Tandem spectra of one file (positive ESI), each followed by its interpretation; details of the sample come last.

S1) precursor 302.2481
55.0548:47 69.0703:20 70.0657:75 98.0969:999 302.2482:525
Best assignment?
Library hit: OC(CCN1CCCCC1)(c1ccccc1)C1CCCCC1; C20H31NO; [M+H]+. Retention 46 s. CE 57.

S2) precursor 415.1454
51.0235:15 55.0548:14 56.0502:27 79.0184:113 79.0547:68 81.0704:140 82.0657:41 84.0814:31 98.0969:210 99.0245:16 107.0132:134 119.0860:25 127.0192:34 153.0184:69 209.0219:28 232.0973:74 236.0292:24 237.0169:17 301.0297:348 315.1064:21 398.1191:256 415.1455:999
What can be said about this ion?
Formula C17H20F6N2O3, ion [M+H]+. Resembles flecainide (O=C(NCC1CCCCN1)c1cc(OCC(F)(F)F)ccc1OCC(F)(F)F) but not peak for peak; possibly an isomer. (Benzenoids / Benzene and substituted derivatives). Retention 47 s. CE 57.

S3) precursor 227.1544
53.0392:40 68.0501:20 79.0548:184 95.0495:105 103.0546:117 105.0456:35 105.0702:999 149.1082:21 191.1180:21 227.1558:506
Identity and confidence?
Ion formula C15H19N2+; adduct and structure open. Estimated probability 0.98. Retention 47 s. CE 57.

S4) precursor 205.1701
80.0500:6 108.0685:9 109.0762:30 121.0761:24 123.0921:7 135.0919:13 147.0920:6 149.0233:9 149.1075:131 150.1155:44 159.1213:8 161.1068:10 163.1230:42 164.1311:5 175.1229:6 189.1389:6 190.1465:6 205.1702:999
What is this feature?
Likely formula C13H20N2 ([M+H]+, ion C13H21N2+). Estimated probability 0.85. Retention 47 s. CE 57.

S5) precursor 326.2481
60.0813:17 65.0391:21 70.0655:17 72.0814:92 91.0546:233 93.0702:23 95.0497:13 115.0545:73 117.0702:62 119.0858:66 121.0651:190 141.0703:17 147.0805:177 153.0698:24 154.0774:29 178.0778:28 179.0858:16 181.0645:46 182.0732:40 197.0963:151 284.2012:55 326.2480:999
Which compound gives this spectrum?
Putatively tolterodine (C22H31NO, [M+H]+): Cc1ccc(O)c(C(CCN(C(C)C)C(C)C)c2ccccc2)c1. Retention 48 s. CE 57.

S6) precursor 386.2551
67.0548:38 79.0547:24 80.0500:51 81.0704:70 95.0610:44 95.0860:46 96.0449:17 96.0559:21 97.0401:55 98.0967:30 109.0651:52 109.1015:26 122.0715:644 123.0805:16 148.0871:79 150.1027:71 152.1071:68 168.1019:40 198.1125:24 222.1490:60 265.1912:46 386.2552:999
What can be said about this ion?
[M+H]+, C21H31N5O2, O=C1CC2(CCCC2)CC(=O)N1CCCCN1CCN(c2ncccn2)CC1, buspirone [level 2]. Class: Diazinanes. Retention 49 s. CE 57.

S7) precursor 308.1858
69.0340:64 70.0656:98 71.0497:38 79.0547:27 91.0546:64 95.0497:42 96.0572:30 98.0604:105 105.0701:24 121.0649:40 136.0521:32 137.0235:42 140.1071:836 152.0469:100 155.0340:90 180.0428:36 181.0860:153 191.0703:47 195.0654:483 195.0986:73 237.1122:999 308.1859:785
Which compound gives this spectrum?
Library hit: Buflomedil; C17H25NO4; [M+H]+; COc1cc(OC)c(C(=O)CCCN2CCCC2)c(OC)c1. Class: Organooxygen compounds. Retention 49 s. CE 57.

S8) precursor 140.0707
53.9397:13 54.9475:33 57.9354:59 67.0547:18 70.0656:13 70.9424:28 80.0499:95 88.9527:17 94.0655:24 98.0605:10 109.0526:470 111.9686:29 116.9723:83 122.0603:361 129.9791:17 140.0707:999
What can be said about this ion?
Likely formula C7H9NO2 ([M+H]+, ion C7H10NO2+). Class: Pyridines and derivatives. Estimated probability 1.00. Retention 50 s. CE 57.
Structure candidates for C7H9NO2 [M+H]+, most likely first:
6-(2-hydroxyethyl)pyridin-3-ol, OCCc1ccc(O)cn1 34%
5-(2-hydroxyethyl)pyridin-3-ol, OCCc1cncc(O)c1 13%
2-(2-hydroxyethyl)pyridin-3-ol, OCCc1ncccc1O 7%
6-(2-hydroxyethyl)-3H-pyridin-4-one, O=C1C=C(CCO)N=CC1 4%
4-(2-hydroxyethyl)pyridin-3-ol, OCCc1ccncc1O 4%
not listed 38%

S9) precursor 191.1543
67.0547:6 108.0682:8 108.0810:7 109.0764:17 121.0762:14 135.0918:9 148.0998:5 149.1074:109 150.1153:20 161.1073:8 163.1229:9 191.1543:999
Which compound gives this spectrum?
Likely formula C12H18N2 ([M+H]+, ion C12H19N2+). Estimated probability 0.72. Retention 50 s. CE 57.

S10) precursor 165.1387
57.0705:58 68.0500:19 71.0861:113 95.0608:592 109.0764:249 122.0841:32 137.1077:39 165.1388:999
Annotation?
Ion formula C10H17N2+; adduct and structure open. Estimated probability 1.00. Retention 50 s. CE 57.

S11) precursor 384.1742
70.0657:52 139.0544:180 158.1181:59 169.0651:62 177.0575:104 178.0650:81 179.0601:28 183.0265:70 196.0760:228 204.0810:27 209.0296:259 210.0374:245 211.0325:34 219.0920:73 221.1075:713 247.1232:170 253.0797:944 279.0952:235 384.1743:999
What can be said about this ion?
Quetiapine, C21H25N3O2S, [M+H]+, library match (level 2). SMILES C(COCCO)N1CCN(C2=Nc3ccccc3Sc3ccccc32)CC1. Retention 50 s. CE 57.

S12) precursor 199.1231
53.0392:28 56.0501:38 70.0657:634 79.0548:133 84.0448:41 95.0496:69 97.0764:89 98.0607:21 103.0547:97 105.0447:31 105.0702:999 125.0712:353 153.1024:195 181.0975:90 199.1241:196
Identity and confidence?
Ion formula C13H15N2+; adduct and structure open. Estimated probability 0.99. Retention 51 s. CE 57.
Structure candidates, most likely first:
1-[(3-methylphenyl)methyl]pyridin-1-ium-2-amine, Cc1cccc(C[n+]2ccccc2N)c1 as [M]+ 34%
Cc1ccccc1C[n+]1ccccc1N as [M]+ (in silico) 6%
1-[(3-methylphenyl)methyl]pyridin-4-imine, Cc1cccc(Cn2ccc(=N)cc2)c1 as [M]+ 3%
not listed 57%

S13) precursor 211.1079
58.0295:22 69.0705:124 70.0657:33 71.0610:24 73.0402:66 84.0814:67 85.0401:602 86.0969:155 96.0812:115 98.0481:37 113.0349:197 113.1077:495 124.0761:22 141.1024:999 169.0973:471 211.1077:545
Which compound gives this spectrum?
Ion formula C10H15N2O3+; adduct and structure open. Estimated probability 0.96. Retention 51 s. CE 57.

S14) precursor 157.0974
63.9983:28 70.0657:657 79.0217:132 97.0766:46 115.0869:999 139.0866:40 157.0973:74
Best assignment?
Ion formula C7H13N2O2+; adduct and structure open. Estimated probability 1.00. Retention 51 s. CE 57.

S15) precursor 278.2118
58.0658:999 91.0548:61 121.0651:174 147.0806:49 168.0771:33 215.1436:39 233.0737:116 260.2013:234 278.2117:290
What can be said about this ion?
Neutral formula C17H27NO2 ([M+H]+); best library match Venlafaxine, SMILES COc1ccc(C(CN(C)C)C2(O)CCCCC2)cc1. Could also be Zenidolol (Cc1ccc(OCC(O)C(C)NC(C)C)c2c1CCC2). Retention 52 s. CE 57.

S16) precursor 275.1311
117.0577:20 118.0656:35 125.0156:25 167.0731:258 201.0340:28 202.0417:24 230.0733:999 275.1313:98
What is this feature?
chlorpheniramine, C16H19ClN2, [M+H]+, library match (level 2). SMILES CN(C)CCC(c1ccc(Cl)cc1)c1ccccn1. Retention 53 s. CE 57.

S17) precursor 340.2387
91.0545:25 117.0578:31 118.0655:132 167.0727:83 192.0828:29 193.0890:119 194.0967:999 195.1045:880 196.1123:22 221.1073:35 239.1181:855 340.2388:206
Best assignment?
Neutral formula C21H29N3O ([M+H]+); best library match disopyramide, SMILES CC(C)N(CCC(C(N)=O)(c1ccccc1)c1ccccn1)C(C)C. Retention 53 s. CE 57.

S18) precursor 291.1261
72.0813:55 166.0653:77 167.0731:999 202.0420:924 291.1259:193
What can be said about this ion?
[M+H]+ of C16H19ClN2O: carbinoxamine, CN(C)CCOC(c1ccc(Cl)cc1)c1ccccn1. Class: Benzene and substituted derivatives. Estimated probability 0.91. Retention 53 s. CE 57.
Structure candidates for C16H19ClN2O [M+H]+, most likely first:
carbinoxamine, CN(C)CCOC(c1ccc(Cl)cc1)c1ccccn1 91%
not listed 9%

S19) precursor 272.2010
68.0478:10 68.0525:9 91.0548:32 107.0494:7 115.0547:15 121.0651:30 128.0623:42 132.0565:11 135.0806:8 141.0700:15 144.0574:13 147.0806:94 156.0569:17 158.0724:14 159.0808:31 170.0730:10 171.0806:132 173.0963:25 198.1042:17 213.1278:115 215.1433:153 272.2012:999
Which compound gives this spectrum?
Level 2: Dextromethorphan | C18H25NO | [M+H]+ | COc1ccc2c(c1)C13CCCCC1C(C2)N(C)CC3. Class: Alkaloids and derivatives > Morphinans. Retention 53 s. CE 57.

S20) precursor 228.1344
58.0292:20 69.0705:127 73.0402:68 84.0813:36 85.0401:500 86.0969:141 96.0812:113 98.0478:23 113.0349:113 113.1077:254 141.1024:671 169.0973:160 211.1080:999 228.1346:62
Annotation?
Likely formula C10H17N3O3 ([M+H]+, ion C10H18N3O3+). Class: Carboxylic acids and derivatives. Estimated probability 0.90. Retention 53 s. CE 57.
Structure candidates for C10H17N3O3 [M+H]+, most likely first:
Cordycedipeptide A, CCC(C)C1NC(=O)C(CC(N)=O)NC1=O 39%
CC(C)CC1NC(=O)C(CC(N)=O)NC1=O 20%
not listed 41%

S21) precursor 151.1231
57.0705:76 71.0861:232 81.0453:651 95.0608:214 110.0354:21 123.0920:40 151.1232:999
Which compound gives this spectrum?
Ion formula C9H15N2+; adduct and structure open. Estimated probability 1.00. Retention 54 s. CE 57.

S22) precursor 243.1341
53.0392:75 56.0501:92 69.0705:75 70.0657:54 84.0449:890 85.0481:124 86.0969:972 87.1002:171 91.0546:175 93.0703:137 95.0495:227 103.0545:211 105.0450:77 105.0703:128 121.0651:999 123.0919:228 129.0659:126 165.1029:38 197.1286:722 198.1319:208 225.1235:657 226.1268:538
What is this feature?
Likely formula C11H18N2O4 ([M+H]+, ion C11H19N2O4+). Class: Carboxylic acids and derivatives. Estimated probability 0.99. Retention 54 s. CE 57.
Structure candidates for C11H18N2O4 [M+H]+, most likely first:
CC(C)CC1NC(=O)C(CCC(=O)O)NC1=O 48%
3-(5-butan-2-yl-3,6-dioxopiperazin-2-yl)propanoic acid, CCC(C)C1NC(=O)C(CCC(=O)O)NC1=O 4%
not listed 48%

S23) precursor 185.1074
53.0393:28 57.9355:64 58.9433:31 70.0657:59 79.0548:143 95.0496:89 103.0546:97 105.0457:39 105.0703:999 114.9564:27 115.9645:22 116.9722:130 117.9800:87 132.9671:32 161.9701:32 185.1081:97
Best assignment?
Likely formula C12H13N2 ([M]+, ion C12H13N2+). Estimated probability 0.93. Retention 54 s. CE 57.
Structure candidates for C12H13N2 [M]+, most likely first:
1-[(3-methylphenyl)methyl]pyrazin-1-ium, Cc1cccc(C[n+]2ccncc2)c1 43%
1-[(4-methylphenyl)methyl]pyrazin-1-ium, Cc1ccc(C[n+]2ccncc2)cc1 14%
1-[(2-methylphenyl)methyl]pyrazin-1-ium, Cc1ccccc1C[n+]1ccncc1 7%
1-(2-phenylethyl)pyrazin-1-ium, c1ccc(CC[n+]2ccncc2)cc1 4%
not listed 32%

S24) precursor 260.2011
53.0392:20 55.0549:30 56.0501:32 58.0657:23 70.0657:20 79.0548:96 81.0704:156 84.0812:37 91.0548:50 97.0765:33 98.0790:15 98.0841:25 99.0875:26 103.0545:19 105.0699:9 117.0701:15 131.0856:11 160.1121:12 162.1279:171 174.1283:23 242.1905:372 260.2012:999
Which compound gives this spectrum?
Formula C17H25NO, ion [M+H]+. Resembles Vesamicol (OC1CCCCC1N1CCC(c2ccccc2)CC1) but not peak for peak; possibly an isomer. (Organoheterocyclic compounds / Piperidines). Retention 55 s. CE 57.

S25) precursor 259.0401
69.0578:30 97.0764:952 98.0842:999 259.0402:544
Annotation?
[M+H]+ of C11H12Cl2N2O: Lofexidine, CC(Oc1c(Cl)cccc1Cl)C1=NCCN1. Class: Benzene and substituted derivatives. Estimated probability 0.92. Retention 55 s. CE 57.
Structure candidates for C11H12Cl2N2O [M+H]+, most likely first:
Lofexidine, CC(Oc1c(Cl)cccc1Cl)C1=NCCN1 92%
not listed 8%

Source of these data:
MS platform: Thermo Q Exactive HF hybrid Orbitrap
Run type: pooled QC
This injection: sample source: bacterial growth media; factor: Pool; chromatography: HILIC; ACQUITY UPLC BEH Amide (150 x 2.1mm,1.7um)
Project: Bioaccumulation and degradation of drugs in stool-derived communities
